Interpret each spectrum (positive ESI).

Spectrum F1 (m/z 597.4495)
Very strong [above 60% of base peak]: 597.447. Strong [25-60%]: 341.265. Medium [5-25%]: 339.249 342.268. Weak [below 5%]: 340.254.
Not annotated. RT = 12.8 min

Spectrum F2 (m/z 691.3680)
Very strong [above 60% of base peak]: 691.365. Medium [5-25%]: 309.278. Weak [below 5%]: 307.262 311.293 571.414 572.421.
Not annotated. RT = 12.9 min

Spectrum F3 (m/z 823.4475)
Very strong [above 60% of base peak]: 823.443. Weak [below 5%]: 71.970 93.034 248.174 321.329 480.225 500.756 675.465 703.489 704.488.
Unknown. RT = 13.0 min

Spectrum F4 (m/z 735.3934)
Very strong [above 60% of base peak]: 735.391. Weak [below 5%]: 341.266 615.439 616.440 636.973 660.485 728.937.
Unknown. RT = 13.4 min

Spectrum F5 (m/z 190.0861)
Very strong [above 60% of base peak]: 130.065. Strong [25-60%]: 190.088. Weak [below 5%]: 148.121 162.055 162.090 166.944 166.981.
Likely formula C11H11NO2 ([M+H]+, ion C11H12NO2+). (p = 0.97). RT = 15.0 min.
Annotated peaks: 130.065 C9H8N+ (C2H4O2 lost); 162.090 C10H12NO+ (CO lost)

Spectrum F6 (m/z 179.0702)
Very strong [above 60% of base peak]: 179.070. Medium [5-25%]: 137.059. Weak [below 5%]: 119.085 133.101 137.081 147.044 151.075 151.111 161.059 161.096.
Ion formula C10H11O3+; adduct and structure open. (p = 1.00). RT = 15.2 min.
Annotated peaks: 137.059 C8H9O2+ (C2H2O lost); 147.044 C9H7O2+ (CH4O lost); 151.075 C9H11O2+ (CO lost); 161.059 C10H9O2+ (H2O lost); 179.070 C10H11O3+ precursor

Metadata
Source given for the study: environmental samples
MS platform: LTQ Orbitrap Elite
Study design: Coastal water and aerosol were sampled near a polluted river mouth and a reference pier to test whether coastal water pollution transfers to the air in sea spray aerosol. Non-targeted LC-MS/MS profiled dissolved organic matter in water and aerosol extracts from several sites.
Sample: material: seawater or river water; method: LC-MS/MS positive mode, LTQ Orbitrap Elite; setting: river water (Tijuana River); extract: PPL solid-phase extraction; latitude and longitude as deposited: 32.55 N, 117.08 W; site: Tijuana River
Data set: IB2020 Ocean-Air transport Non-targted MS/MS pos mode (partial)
